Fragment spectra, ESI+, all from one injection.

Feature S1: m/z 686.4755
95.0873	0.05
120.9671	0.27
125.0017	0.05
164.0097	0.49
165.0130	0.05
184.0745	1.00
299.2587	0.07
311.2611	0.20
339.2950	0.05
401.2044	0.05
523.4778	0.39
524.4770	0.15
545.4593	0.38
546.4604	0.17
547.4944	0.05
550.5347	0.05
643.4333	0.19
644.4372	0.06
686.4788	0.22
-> Composition C35H70NNaO8P+; not identified further. Likely class: Glycerophospholipids. Estimated probability 0.96. tR 505 s.
Peak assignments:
m/z 164.0097 C2H8NNaO4P+
m/z 299.2587 C18H35O3+
m/z 311.2611 C19H35O3+
m/z 523.4778 C33H63O4+
m/z 643.4333 C33H65NaO8P+ (C2H5N lost)
m/z 686.4788 C35H70NNaO8P+ (precursor)

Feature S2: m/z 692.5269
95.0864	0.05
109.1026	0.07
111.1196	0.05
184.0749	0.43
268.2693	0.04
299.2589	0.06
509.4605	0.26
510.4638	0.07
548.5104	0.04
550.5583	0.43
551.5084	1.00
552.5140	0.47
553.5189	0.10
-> Composition C37H75NO8P+; not identified further. Likely class: Glycerophospholipids. Estimated probability 1.00. tR 476 s.
Peak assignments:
m/z 95.0864 C7H11+
m/z 109.1026 C8H13+
m/z 184.0749 C5H15NO4P+
m/z 299.2589 C18H35O3+
m/z 509.4605 C32H61O4+
m/z 550.5583 C36H72NO2+
m/z 551.5084 C35H67O4+

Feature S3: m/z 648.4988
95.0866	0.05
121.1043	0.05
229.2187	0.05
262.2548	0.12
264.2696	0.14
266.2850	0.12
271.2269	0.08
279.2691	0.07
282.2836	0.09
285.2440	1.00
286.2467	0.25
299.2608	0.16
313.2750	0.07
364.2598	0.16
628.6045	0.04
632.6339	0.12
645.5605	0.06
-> Likely formula C35H70NO7P ([M+H]+, ion C35H71NO7P+). Estimated probability 0.97. tR 589 s.
Peak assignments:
m/z 95.0866 C7H11+
m/z 229.2187 C14H29O2+
m/z 262.2548 C18H32N+
m/z 264.2696 C18H34N+
m/z 266.2850 C18H36N+
m/z 271.2269 C16H31O3+
m/z 279.2691 C19H35O+
m/z 285.2440 C17H33O3+
m/z 299.2608 C18H35O3+
m/z 313.2750 C19H37O3+

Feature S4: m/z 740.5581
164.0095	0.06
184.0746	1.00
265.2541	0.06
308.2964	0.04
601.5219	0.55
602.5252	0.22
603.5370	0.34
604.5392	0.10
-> [M+H]+ of PC O-34:4, C42H78NO7P (rule-based lipid annotation). tR 581 s.
Peak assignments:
m/z 184.0746 C5H15NO4P+
m/z 265.2541 C18H33O+
m/z 308.2964 C20H38NO+
m/z 601.5219 C39H69O4+
m/z 603.5370 C39H71O4+

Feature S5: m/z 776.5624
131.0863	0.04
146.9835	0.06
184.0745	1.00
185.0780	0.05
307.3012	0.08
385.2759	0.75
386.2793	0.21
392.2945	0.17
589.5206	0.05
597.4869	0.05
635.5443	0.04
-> Composition C45H79NO7P+; not identified further. Likely class: Glycerophospholipids. Estimated probability 1.00. tR 555 s.
Peak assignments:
m/z 131.0863 C10H11+
m/z 184.0745 C5H15NO4P+
m/z 307.3012 C21H39O+
m/z 589.5206 C38H69O4+
m/z 635.5443 C43H71O3+

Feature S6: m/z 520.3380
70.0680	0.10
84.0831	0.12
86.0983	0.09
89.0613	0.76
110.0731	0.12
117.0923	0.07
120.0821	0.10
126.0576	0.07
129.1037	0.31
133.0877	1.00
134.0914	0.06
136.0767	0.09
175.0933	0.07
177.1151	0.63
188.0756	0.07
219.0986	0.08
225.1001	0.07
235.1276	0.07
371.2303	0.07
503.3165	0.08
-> Composition C22H50NO12+; not identified further. Likely class: Organooxygen compounds. Estimated probability 0.98. tR 206 s.
Peak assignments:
m/z 89.0613 C4H9O2+
m/z 117.0923 C6H13O2+
m/z 133.0877 C6H13O3+
m/z 177.1151 C11H15NO+•
m/z 371.2303 C16H35O9+

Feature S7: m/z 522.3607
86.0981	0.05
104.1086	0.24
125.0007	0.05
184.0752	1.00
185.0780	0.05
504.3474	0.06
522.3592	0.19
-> Composition C26H53NO7P+; not identified further. Estimated probability 1.00. tR 409 s.
Peak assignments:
m/z 104.1086 C5H14NO+
m/z 125.0007 C2H6O4P+
m/z 504.3474 C26H51NO6P+ (H2O lost)
m/z 522.3592 C26H53NO7P+ (precursor)

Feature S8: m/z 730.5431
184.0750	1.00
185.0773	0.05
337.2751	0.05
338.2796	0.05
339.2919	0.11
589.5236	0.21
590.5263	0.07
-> Composition C40H77NO8P+; not identified further. Likely class: Glycerophospholipids. Estimated probability 0.99. tR 510 s.
Peak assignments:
m/z 184.0750 C5H15NO4P+
m/z 337.2751 C21H37O3+
m/z 339.2919 C21H39O3+
m/z 589.5236 C38H69O4+

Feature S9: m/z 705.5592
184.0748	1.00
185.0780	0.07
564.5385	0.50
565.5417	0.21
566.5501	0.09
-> Composition C38H78N2O7P+; not identified further. Estimated probability 0.96. tR 480 s.
Peak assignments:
m/z 184.0748 C5H15NO4P+
m/z 564.5385 C36H70NO3+
m/z 566.5501 C36H72NO3+

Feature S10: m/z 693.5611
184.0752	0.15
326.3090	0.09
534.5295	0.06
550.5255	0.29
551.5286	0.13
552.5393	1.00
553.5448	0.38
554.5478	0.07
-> Composition C37H78N2O7P+; not identified further. Estimated probability 0.98. tR 394 s.
Peak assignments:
m/z 326.3090 C20H40NO2+
m/z 534.5295 C35H68NO2+
m/z 552.5393 C35H70NO3+

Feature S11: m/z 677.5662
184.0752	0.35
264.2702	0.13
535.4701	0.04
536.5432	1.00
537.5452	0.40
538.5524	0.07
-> Composition C37H78N2O6P+; not identified further. Likely class: Organic phosphoric acids and derivatives. Estimated probability 0.98. tR 542 s.
Peak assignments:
m/z 264.2702 C18H34N+
m/z 536.5432 C35H70NO2+

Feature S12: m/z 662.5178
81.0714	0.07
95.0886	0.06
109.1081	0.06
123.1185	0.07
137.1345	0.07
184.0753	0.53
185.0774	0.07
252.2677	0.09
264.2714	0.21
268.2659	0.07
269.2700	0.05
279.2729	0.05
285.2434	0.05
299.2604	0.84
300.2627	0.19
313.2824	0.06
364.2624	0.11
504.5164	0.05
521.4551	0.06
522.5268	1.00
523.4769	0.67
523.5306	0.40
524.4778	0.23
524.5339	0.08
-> [M+H]+ of PC O-28:1, C36H72NO7P (rule-based lipid annotation). tR 492 s.
Peak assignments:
m/z 123.1185 C9H15+
m/z 264.2714 C18H34N+
m/z 268.2659 C17H34NO+
m/z 285.2434 C17H33O3+
m/z 299.2604 C18H35O3+
m/z 504.5164 C34H66NO+
m/z 521.4551 C33H61O4+
m/z 522.5268 C34H68NO2+
m/z 523.4769 C33H63O4+

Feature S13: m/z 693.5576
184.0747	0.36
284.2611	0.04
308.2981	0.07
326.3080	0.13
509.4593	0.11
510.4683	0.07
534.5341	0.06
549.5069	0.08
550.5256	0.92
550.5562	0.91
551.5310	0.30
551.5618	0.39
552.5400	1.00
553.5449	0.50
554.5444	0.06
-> Composition C37H78N2O7P+; not identified further. Likely class: Organic phosphoric acids and derivatives. Estimated probability 0.98. tR 439 s.
Peak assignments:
m/z 184.0747 C5H15NO4P+
m/z 284.2611 C17H34NO2+
m/z 308.2981 C20H38NO+
m/z 326.3080 C20H40NO2+
m/z 509.4593 C32H61O4+
m/z 510.4683 C35H60NO+
m/z 550.5562 C36H72NO2+
m/z 552.5400 C35H70NO3+

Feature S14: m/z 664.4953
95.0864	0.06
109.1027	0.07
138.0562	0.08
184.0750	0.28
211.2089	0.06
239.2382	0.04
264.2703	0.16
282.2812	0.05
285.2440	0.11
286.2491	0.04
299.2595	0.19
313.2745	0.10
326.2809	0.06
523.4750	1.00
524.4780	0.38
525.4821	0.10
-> Composition C35H71NO8P+; not identified further. Likely class: Glycerophospholipids. Estimated probability 0.99. tR 534 s.
Peak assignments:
m/z 95.0864 C7H11+
m/z 109.1027 C8H13+
m/z 138.0562 C7H8NO2+
m/z 184.0750 C5H15NO4P+
m/z 239.2382 C16H31O+
m/z 264.2703 C18H34N+
m/z 282.2812 C18H36NO+
m/z 285.2440 C17H33O3+
m/z 299.2595 C18H35O3+
m/z 313.2745 C19H37O3+
m/z 523.4750 C33H63O4+

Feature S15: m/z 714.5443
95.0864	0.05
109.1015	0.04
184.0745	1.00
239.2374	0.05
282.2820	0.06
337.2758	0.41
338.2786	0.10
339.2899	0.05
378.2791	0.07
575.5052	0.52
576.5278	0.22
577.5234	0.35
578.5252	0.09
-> [M+H]+ of PC O-32:3, C40H76NO7P (rule-based lipid annotation). tR 586 s.
Peak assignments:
m/z 95.0864 C7H11+
m/z 109.1015 C8H13+
m/z 184.0745 C5H15NO4P+
m/z 239.2374 C16H31O+
m/z 282.2820 C18H36NO+
m/z 337.2758 C21H37O3+
m/z 339.2899 C21H39O3+
m/z 575.5052 C37H67O4+
m/z 577.5234 C37H69O4+

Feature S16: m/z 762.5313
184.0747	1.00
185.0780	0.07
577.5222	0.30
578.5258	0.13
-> Likely formula C40H76NO10P ([M+H]+, ion C40H77NO10P+). Estimated probability 0.96. tR 564 s.
Peak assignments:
m/z 184.0747 C5H15NO4P+
m/z 577.5222 C37H69O4+

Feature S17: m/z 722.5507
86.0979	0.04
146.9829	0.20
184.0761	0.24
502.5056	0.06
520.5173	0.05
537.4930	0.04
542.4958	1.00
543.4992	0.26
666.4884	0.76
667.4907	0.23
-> No annotation. tR 396 s.

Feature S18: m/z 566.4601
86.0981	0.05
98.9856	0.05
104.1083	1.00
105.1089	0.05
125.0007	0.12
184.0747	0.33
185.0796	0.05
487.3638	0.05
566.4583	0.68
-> Likely formula C30H64NO6P ([M+H]+, ion C30H65NO6P+). Likely class: Glycerophospholipids. Estimated probability 0.98. tR 433 s.
Peak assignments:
m/z 98.9856 H4O4P+
m/z 104.1083 C5H14NO+
m/z 125.0007 C2H6O4P+
m/z 184.0747 C5H15NO4P+
m/z 566.4583 C30H65NO6P+ (precursor)

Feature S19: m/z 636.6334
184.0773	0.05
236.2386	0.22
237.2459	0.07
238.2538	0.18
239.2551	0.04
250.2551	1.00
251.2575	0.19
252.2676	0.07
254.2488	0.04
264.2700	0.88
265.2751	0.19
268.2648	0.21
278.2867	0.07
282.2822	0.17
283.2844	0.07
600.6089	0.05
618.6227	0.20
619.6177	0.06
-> Level 3: Cer 41:1;O2 | C41H81NO3 | [M+H]+. tR 578 s.
Peak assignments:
m/z 236.2386 C16H30N+
m/z 238.2538 C16H32N+
m/z 250.2551 C17H32N+
m/z 254.2488 C16H32NO+
m/z 264.2700 C18H34N+
m/z 268.2648 C17H34NO+
m/z 278.2867 C19H36N+
m/z 282.2822 C18H36NO+
m/z 600.6089 C41H78NO+ (2 H2O lost)
m/z 618.6227 C41H80NO2+ (H2O lost)

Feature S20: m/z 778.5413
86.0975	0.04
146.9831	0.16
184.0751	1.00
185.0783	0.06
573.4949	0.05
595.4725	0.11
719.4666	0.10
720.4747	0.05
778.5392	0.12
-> Lipid PC 36:6 (C44H76NO8P, [M+H]+); chains and positions are not fixed. Estimated probability 0.99. tR 491 s.
Peak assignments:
m/z 86.0975 C5H12N+
m/z 184.0751 C5H15NO4P+
m/z 719.4666 C41H68O8P+ (C3H9N lost)
m/z 778.5392 C44H77NO8P+ (precursor)

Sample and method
Source: Homo sapiens
Acquired on: maXis
Preparation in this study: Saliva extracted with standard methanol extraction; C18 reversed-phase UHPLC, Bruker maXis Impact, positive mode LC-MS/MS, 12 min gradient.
Sample metadata: material: saliva; treatment: before tooth brushing; extract: methanol; time: time point 8
Study: SEED - Saliva Metabolomics
Accession: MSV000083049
